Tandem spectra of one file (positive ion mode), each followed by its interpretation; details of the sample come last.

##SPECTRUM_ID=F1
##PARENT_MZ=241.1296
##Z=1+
95.0603, 129 "C5H7N2+ from *Cc1cncn1C"
96.0682, 378
97.0755, 124 "C5H9N2+ from *Cc1cncn1C"
109.0760, 999 "C6H9N2+"
110.0785, 61
124.0869, 127 "C6H10N3+"
126.1024, 445 "C6H12N3+"
135.0549, 90 "C7H7N2O+"
150.1028, 72 "C8H12N3+ loss of C2H5NO3"
153.0659, 461 "C7H9N2O2+ from *C(Cc1cncn1C)C(=O)O"
168.1133, 72 "C8H14N3O+ loss of C2H3NO2"
170.0925, 544 "C7H12N3O2+ loss of C3H5NO"
180.1131, 67 "C9H14N3O+ loss of CH3NO2"
241.1293, 172 "C10H17N4O3+ (precursor)"
$$$$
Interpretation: [M+H]+, C10H16N4O3, Cn1cncc1CC(N=C(O)CCN)C(=O)O, Anserine [level 2]. Class: Organic acids and derivatives > Peptidomimetics. Retention time: 0.2 min.

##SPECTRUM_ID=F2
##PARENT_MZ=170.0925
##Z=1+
81.0453, 96
83.0605, 62 "C4H7N2+ loss of C3H5NO2"
95.0610, 546 "C5H7N2+ loss of C2H5NO2"
96.0678, 999
97.0724, 128
107.0609, 52
109.0761, 605 "C6H9N2+ loss of CH3NO2"
124.0875, 136
125.0676, 90
153.0673, 101
170.0941, 71 "C7H12N3O2+ (precursor)"
$$$$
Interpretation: C7H11N3O2, seen as [M+H]+. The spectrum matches 3-methylhistidine, Cn1cncc1CC(N)C(=O)O (MSI level 2). Could also be 1-Methyl-L-histidine (Cn1cnc(CC(N)C(=O)O)c1). Compound class: Carboxylic acids and derivatives. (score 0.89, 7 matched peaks) Possibly an in-source product of F1. Retention time: 0.2 min.

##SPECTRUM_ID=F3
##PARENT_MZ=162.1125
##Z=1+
58.0677, 38
60.0832, 55
85.0287, 339 "C4H5O2+ loss of C3H11NO"
86.0299, 27
102.0913, 664 "C5H12NO+ loss of C2H4O2"
103.0385, 589 "C4H7O3+ loss of C3H9N"
103.0934, 37
104.0398, 19
109.9812, 18
162.1123, 999 "C7H16NO3+ (precursor)"
$$$$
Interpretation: Composition C7H16NO3+; not identified further. Retention time: 0.3 min.

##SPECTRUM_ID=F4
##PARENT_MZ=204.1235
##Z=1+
72.0808, 18
84.0813, 363 "C5H10N+"
85.0287, 999 "C4H5O2+"
86.0313, 37
103.0398, 20
112.1123, 962 "C7H14N+ loss of C2H4O4"
113.1157, 61
129.0772, 41
129.1385, 137
130.1411, 30
132.0772, 20
144.1014, 156 "C7H14NO2+ loss of C2H4O2"
145.0512, 52
204.1245, 58 "C9H18NO4+ (precursor)"
$$$$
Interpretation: Composition C9H18NO4+; not identified further. Retention time: 0.3 min.

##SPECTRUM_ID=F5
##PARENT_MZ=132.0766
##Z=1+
72.0556, 167
87.0575, 137
87.0789, 271
88.0819, 54
90.0552, 857 "C3H8NO2+ loss of CH2N2"
114.0653, 118 "C4H8N3O+ loss of H2O"
115.0493, 54
132.0764, 999 "C4H10N3O2+ (precursor)"
$$$$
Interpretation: Creatine, C4H9N3O2, [M+H]+, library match (level 2). SMILES CN(CC(=O)O)C(=N)N. Class: Carboxylic acids and derivatives. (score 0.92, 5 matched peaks). Retention time: 0.3 min.

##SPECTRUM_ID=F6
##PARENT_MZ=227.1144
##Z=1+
70.0660, 74
83.0604, 42 "C4H7N2+"
93.0453, 41 "C5H5N2+"
95.0602, 74 "C5H7N2+"
96.0807, 38
110.0714, 999 "C5H8N3+"
111.0738, 55
114.0658, 277
122.0709, 105 "C6H8N3+"
124.0761, 35
137.0457, 35
142.0862, 668
156.0777, 274
164.0816, 78 "C8H10N3O+ loss of CH5NO2"
$$$$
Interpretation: C9H14N4O3, [M+H]+: Carnosine or an isomer (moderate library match). NCCC(O)=NC(Cc1cnc[nH]1)C(=O)O. Belongs to Organic acids and derivatives / Peptidomimetics. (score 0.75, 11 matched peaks). Retention time: 0.3 min.

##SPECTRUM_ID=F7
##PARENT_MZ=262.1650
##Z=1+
70.0653, 111 "C4H8N+"
84.0797, 169
85.0282, 999 "C4H5O2+"
86.0967, 162 "C5H12N+"
116.0707, 96 "C5H10NO2+"
128.1079, 96 "C7H14NO+"
129.1025, 92
131.0569, 88
144.1016, 267 "C7H14NO2+"
145.0494, 161 "C6H9O4+"
182.1175, 95 "C10H16NO2+ loss of C2H8O3"
200.1277, 323 "C10H18NO3+ loss of C2H6O2"
230.1395, 117 "C11H20NO4+ loss of CH4O"
262.1652, 513 "C12H24NO5+ (precursor)"
$$$$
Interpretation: Fragments are those of a acylcarnitine. Mass fits CAR 5:0;O, C12H23NO5, as [M+H]+. Retention time: 0.5 min.

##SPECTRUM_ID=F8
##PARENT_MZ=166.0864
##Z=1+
77.0390, 32
79.0546, 31 "C6H7+ from *c1ccccc1"
91.0544, 61 "C7H7+ benzyl/tropylium"
93.0701, 53 "C7H9+ from *Cc1ccccc1"
95.0492, 40 "C6H7O+ loss of C3H5NO"
102.0464, 12
103.0542, 677 "C8H7+ loss of CH5NO2"
104.0577, 56
105.0447, 100
107.0490, 23
118.0649, 17 "C8H8N+ loss of CH4O2"
119.0724, 21
120.0807, 999 "C8H10N+ phenylalanine immonium"
121.0840, 93
$$$$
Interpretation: Phenylalanine, C9H11NO2, [M+H]+, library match (level 2). SMILES NC(Cc1ccccc1)C(=O)O. Belongs to Organic acids and derivatives > Carboxylic acids and derivatives. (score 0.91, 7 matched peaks). Retention time: 0.5 min.

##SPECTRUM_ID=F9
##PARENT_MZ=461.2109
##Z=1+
85.0286, 13
133.0630, 11
153.0513, 13
173.0809, 35
217.1333, 22
220.0938, 13
224.0904, 22
232.1550, 204 "C11H22NO4+"
233.1575, 26
241.1289, 78 "C9H21O7+"
242.0999, 999 "C9H17NNaO5+"
243.1029, 113
244.1033, 13
$$$$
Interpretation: Composition C18H34N2NaO10+; not identified further. Retention time: 0.6 min.

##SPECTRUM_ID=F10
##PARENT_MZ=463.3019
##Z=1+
85.0282, 138 "C4H5O2+"
120.0793, 41
129.1038, 40
133.0630, 32
173.0816, 182 "C8H13O4+"
207.1154, 32
217.1341, 124 "C13H17N2O+"
220.0915, 46
232.1545, 999 "C11H22NO4+"
233.1582, 175
241.1279, 85 "C9H21O7+"
242.1003, 666
243.1026, 62
245.1273, 57
$$$$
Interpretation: Composition C22H43N2O8+; not identified further. Retention time: 0.7 min.

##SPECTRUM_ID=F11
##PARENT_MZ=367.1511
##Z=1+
130.0638, 252
132.0804, 188 "C9H10N+"
144.0806, 403 "C10H10N+"
146.0602, 708 "C9H8NO+"
156.0796, 289
170.0600, 101 "C11H8NO+"
188.0711, 999 "C11H10NO2+"
218.0654, 103 "C8H12NO6+"
229.0982, 270
258.1093, 158 "C12H18O6+•"
276.1200, 135
303.1356, 143
332.1134, 171 "C17H18NO6+ loss of H2O + NH3"
349.1414, 106
$$$$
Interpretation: C17H22N2O7, [M+H]+: 1-beta-D-Glucopyranosyl-L-tryptophan or an isomer (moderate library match). NC(Cc1cn(C2OC(CO)C(O)C(O)C2O)c2ccccc12)C(=O)O. Class: Nucleosides, nucleotides, and analogues / Nucleoside and nucleotide analogues. Retention time: 0.8 min.

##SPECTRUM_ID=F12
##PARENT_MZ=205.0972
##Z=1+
115.0537, 186 "C9H7+ loss of C2H6N2O2"
117.0586, 123
118.0650, 941 "C8H8N+ from *c1c[nH]c2ccccc12"
119.0678, 71
130.0649, 180 "C9H8N+ indolylmethyl (quinolinium)"
132.0809, 323 "C9H10N+ from *Cc1c[nH]c2ccccc12"
142.0652, 240 "C10H8N+ loss of CH5NO2"
143.0729, 531 "C10H9N+•"
144.0804, 462 "C10H10N+ loss of CH3NO2"
146.0599, 999 "C9H8NO+ loss of C2H5NO"
147.0632, 80
159.0919, 158 "C10H11N2+ tryptophan immonium"
170.0599, 167 "C11H8NO+ loss of H2O + NH3"
188.0705, 161 "C11H10NO2+ loss of NH3"
$$$$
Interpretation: [M+H]+, C11H12N2O2, NC(Cc1c[nH]c2ccccc12)C(=O)O, Tryptophan [level 2] Stereochemistry is not determined. Belongs to Indoles and derivatives. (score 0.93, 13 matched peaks). Retention time: 0.9 min.

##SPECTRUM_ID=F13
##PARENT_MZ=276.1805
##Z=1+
84.0771, 67
85.0289, 999 "C4H5O2+"
86.0331, 86
103.0394, 102 "C4H7O3+"
115.0745, 54 "C6H11O2+"
120.0804, 84 "C8H10N+"
129.0780, 101
129.1046, 64
144.1021, 298 "C7H14NO2+"
145.0495, 86 "C6H9O4+"
158.0821, 103 "C7H12NO3+"
175.1049, 55
176.0721, 53
276.1806, 327 "C13H26NO5+ (precursor)"
$$$$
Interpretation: Lipid: CAR 6:0;O (C13H25NO5, [M+H]+). Retention time: 0.9 min.

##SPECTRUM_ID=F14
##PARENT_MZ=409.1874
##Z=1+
109.0782, 70
129.1019, 41 "C6H13N2O+"
144.0806, 35
146.0589, 286 "C7H6N4+•"
147.0626, 42
153.0659, 53 "C7H9N2O2+"
159.0894, 45
170.0913, 53
188.0708, 999 "C11H10NO2+"
189.0739, 104
196.0603, 44 "C9H10NO4+"
205.0970, 220 "C11H13N2O2+"
206.0999, 30
407.1570, 134
$$$$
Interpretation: Composition C22H25N4O4+; not identified further. Class: Indoles and derivatives. Retention time: 1.0 min.
Structure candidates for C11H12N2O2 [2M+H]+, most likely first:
Tryptophan, NC(Cc1c[nH]c2ccccc12)C(=O)O, p=30%
something else, p=70%

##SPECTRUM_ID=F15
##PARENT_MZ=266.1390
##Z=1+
84.0813, 54 "C5H10N+"
85.0288, 999 "C4H5O2+"
105.0341, 325 "C7H5O+"
119.0042, 59
120.0805, 425 "C8H10N+"
123.0471, 93
144.1027, 165 "C7H14NO2+"
149.0089, 63
155.0061, 56
165.0065, 69
193.0012, 60
207.0650, 233 "C11H11O4+ loss of C3H9N"
$$$$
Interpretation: Composition C14H20NO4+; not identified further. Class: Benzene and substituted derivatives. Retention time: 2.2 min.
Structure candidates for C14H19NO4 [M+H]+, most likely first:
Benzoyl-carnitine, C[N+](C)(C)CC(CC(=O)[O-])OC(=O)c1ccccc1, p=30%
something else, p=70%

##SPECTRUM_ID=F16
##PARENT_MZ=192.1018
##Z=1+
106.0592, 36
107.0732, 162 "C7H9N+•"
108.0807, 181 "C7H10N+ loss of C4H4O2"
109.0845, 43
117.0578, 43
120.0784, 38
134.0602, 373 "C8H8NO+ loss of C3H6O"
135.0444, 48 "C8H7O2+ loss of C3H7N"
149.0832, 275 "C9H11NO+•"
150.0905, 536 "C9H12NO+ loss of C2H2O"
151.0964, 71
192.1014, 999 "C11H14NO2+ (precursor)"
$$$$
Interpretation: Composition C11H14NO2+; not identified further. Class: Pyridines and derivatives. Retention time: 2.8 min.

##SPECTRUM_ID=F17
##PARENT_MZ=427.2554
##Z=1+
70.0652, 210 "C4H8N+"
86.0968, 277 "C5H12N+"
110.0708, 238 "C5H8N3+"
116.0705, 269 "C5H10NO2+"
129.1025, 349 "C6H13N2O+"
155.0829, 145
171.1136, 999 "C8H15N2O2+"
172.1152, 146
183.1489, 649 "C10H19N2O+"
199.1075, 958 "C9H15N2O3+"
211.1438, 295 "C11H19N2O2+"
230.1427, 148
235.1192, 219 "C11H15N4O2+"
312.1902, 325
$$$$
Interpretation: Ion C20H35N4O6+, likely [M+H]+ of C20H34N4O6; structure open. Class: Polypeptides. Retention time: 3.2 min.
Structure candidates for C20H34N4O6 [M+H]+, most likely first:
CCC(C)C(NC(=O)C1CCCN1C(=O)C(N)C(C)O)C(=O)N1CCCC1C(=O)O (in silico), p=7%
CC(C)CC(NC(=O)C1CCCN1C(=O)C(N)C(C)O)C(=O)N1CCCC1C(=O)O (in silico), p=6%
something else, p=87%

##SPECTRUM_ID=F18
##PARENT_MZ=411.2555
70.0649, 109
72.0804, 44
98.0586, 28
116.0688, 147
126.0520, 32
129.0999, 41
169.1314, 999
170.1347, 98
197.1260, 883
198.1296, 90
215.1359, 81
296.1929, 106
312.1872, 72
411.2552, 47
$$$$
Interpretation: Unassigned. Retention time: 3.3 min.

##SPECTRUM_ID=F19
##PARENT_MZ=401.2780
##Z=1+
70.0669, 95
72.0803, 198 "C4H10N+"
84.0806, 143 "C5H10N+"
86.0970, 209 "C5H12N+"
110.0719, 140 "C5H8N3+"
120.0803, 181 "C8H10N+"
129.1038, 218
132.1047, 115
141.0648, 72
143.1183, 999 "C7H15N2O+"
144.1205, 68
171.1130, 644 "C8H15N2O2+"
172.1162, 82
231.1713, 260
$$$$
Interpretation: Ion C19H37N4O5+, likely [M+H]+ of C19H36N4O5; structure open. Retention time: 3.6 min.

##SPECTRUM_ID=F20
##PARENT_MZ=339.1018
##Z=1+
70.0661, 169
84.0812, 73 "C5H10N+"
100.0206, 180 "C4H6NS+"
110.0713, 137
120.0814, 999 "C8H10N+"
121.0830, 75
129.1022, 257 "C6H13N2O+"
141.1006, 59
146.0269, 237 "C5H8NO2S+"
166.0868, 212 "C9H12NO2+"
206.0627, 169 "C11H12NOS+"
229.1551, 398
247.0885, 265
293.0963, 244 "C14H17N2O3S+ loss of CH2O2"
$$$$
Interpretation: Ion C15H19N2O5S+, likely [M+H]+ of C15H18N2O5S; structure open. Class: Carboxylic acids and derivatives. Retention time: 3.6 min.
Structure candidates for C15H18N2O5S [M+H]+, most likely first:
CC1(C(=O)O)NC(C(=O)NC(Cc2ccccc2)C(=O)O)CS1 (in silico), p=18%
CC1(C(=O)NC(Cc2ccccc2)C(=O)O)NC(C(=O)O)CS1 (in silico), p=3%
something else, p=79%

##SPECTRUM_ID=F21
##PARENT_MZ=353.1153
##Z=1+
80.0491, 44 "C5H6N+"
84.0449, 26
97.0090, 25
114.0369, 162 "C5H8NS+"
120.0796, 299
142.0313, 999 "C6H8NOS+"
143.0335, 49
144.0314, 33
160.0425, 169 "C6H10NO2S+"
166.0865, 81 "C9H12NO2+"
170.0272, 84 "C7H8NO2S+"
206.0611, 127
223.0850, 25
289.1013, 25
$$$$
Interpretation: Composition C16H21N2O5S+; not identified further. Class: Carboxylic acids and derivatives. Retention time: 4.0 min.
Structure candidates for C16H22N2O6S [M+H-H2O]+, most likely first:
O=C(O)CCC(O)NC(CS)C(=O)NC(Cc1ccccc1)C(=O)O (in silico), p=13%
something else, p=87%

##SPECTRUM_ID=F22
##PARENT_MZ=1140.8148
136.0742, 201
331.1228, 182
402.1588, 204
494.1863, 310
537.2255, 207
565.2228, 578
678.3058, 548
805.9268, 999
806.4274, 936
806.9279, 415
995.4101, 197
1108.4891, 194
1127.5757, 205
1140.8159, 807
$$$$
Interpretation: No confident match or formula. Retention time: 4.6 min.

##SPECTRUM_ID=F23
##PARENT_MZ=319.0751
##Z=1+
103.0549, 24
111.9844, 18
120.0817, 24
129.9925, 31
153.9960, 327 "C6H4NO2S+"
154.9977, 21
155.9946, 13
172.0062, 999 "C6H6NO3S+"
173.0087, 60
174.0024, 35
213.0499, 10
255.0591, 67 "C14H11N2OS+ loss of CH2O2 + H2O"
273.0683, 187 "C14H13N2O2S+ loss of CH2O2"
274.0712, 29
$$$$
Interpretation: Ion C15H15N2O4S+, likely [M+H]+ of C15H14N2O4S; structure open. Class: Carboxylic acids and derivatives. Retention time: 5.0 min.
Structure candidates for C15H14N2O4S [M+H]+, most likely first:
CC(=O)c1nc(C(=O)NC(Cc2ccccc2)C(=O)O)cs1 (in silico), p=21%
something else, p=79%

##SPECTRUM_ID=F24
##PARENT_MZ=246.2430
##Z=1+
70.0659, 80
88.0765, 146
102.0948, 46
106.0864, 114
184.2027, 28
202.2162, 48 "C12H28NO+ loss of C2H4O"
228.2320, 292 "C14H30NO+ loss of H2O"
246.2427, 999 "C14H32NO2+ (precursor)"
$$$$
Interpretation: Composition C14H32NO2+; not identified further. Retention time: 5.1 min.

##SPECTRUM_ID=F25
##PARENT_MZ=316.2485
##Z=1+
85.0289, 999 "C4H5O2+"
85.1004, 21
86.0333, 42
95.0855, 27
105.0327, 46 "C7H5O+"
129.0758, 41
144.1029, 218
149.0596, 188 "C9H9O2+"
155.1430, 89 "C10H19O+"
173.1474, 21
257.1738, 161 "C14H25O4+ loss of C3H9N"
258.1773, 36
316.2491, 365 "C17H34NO4+ (precursor)"
$$$$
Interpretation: [M+H]+ of CAR 10:0, C17H33NO4 (rule-based lipid annotation). Branching and the place of the chain on the backbone are not determined. Retention time: 5.4 min.

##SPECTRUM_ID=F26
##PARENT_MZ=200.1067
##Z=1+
80.0439, 59
84.0802, 53 "C5H10N+"
106.0640, 155
107.0706, 91
108.0438, 336 "C6H6NO+ loss of C7H8"
109.0521, 999 "C6H7NO+•"
167.0726, 69
180.0848, 54
185.0847, 58
200.1071, 367 "C13H14NO+ (precursor)"
$$$$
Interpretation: Ion C13H14NO+, likely [M+H]+ of C13H13NO; structure open. Class: Benzene and substituted derivatives. Retention time: 5.6 min.

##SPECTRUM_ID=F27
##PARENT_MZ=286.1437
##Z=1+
112.0748, 37 "C6H10NO+ from *C(=O)N1CCCCC1"
115.0537, 165 "C9H7+"
135.0439, 316 "C8H7O2+"
136.0460, 23
143.0490, 211 "C10H7O+"
144.0490, 23
151.0996, 38
159.0430, 63
171.0445, 191 "C11H7O2+"
173.0605, 95 "C11H9O2+ from *C=CC=Cc1ccc2c(c1)OCO2"
174.0637, 22
201.0543, 999 "C12H9O3+ from *C(=O)C=CC=Cc1ccc2c(c1)OCO2"
202.0575, 114
286.1434, 155 "C17H20NO3+ (precursor)"
$$$$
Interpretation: [M+H]+ of Piperine (C17H19NO3); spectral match. O=C(C=CC=Cc1ccc2c(c1)OCO2)N1CCCCC1. Class: Alkaloids and derivatives. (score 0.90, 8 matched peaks). Retention time: 6.0 min.

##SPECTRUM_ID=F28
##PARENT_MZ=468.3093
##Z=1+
86.0964, 42 "C5H12N+"
104.1070, 223 "C5H14NO+"
105.1110, 11
124.9993, 70 "C2H6O4P+"
184.0732, 999 "C5H15NO4P+"
185.0768, 62
186.0794, 14
258.1115, 28
285.2430, 58 "C17H33O3+"
286.2447, 10
450.2987, 41 "C22H45NO6P+ loss of H2O"
468.3094, 146 "C22H47NO7P+ (precursor)"
$$$$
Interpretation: Lipid: LPC 14:0 (C22H46NO7P, [M+H]+). Retention time: 6.4 min.

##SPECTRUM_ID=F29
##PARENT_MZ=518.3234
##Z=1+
86.0966, 34
104.1069, 206 "C5H14NO+"
105.1096, 12
124.9997, 52 "C2H6O4P+"
184.0732, 999 "C5H15NO4P+"
185.0762, 67
258.1101, 31
335.2581, 26
336.2603, 11
500.3148, 51 "C26H47NO6P+ loss of H2O"
501.3162, 16
518.3238, 248 "C26H49NO7P+ (precursor)"
$$$$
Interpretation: lysophosphatidylcholine; LPC 18:3; C26H48NO7P; [M+H]+. Double-bond position and branching are not determined. Retention time: 6.5 min.

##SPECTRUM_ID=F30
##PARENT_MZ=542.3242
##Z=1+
86.0968, 36
104.1068, 219 "C5H14NO+"
105.1107, 13
124.9988, 55 "C2H6O4P+"
184.0732, 999 "C5H15NO4P+"
185.0759, 64
207.9994, 24
258.1113, 29
337.2712, 20
481.2320, 42
482.2368, 14
524.3139, 37
525.3177, 17
542.3250, 168 "C28H49NO7P+ (precursor)"
$$$$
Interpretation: Lipid: LPC 20:5 (C28H48NO7P, [M+H]+). Retention time: 6.6 min.

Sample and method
Source given for the study: food metagenome
Instrument: maXis
Treatment: raw
Material: duck (breast) raw
Method: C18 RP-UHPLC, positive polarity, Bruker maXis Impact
Extract: ethanol
Project: GFOP - Food - Plate5 meat
Accession: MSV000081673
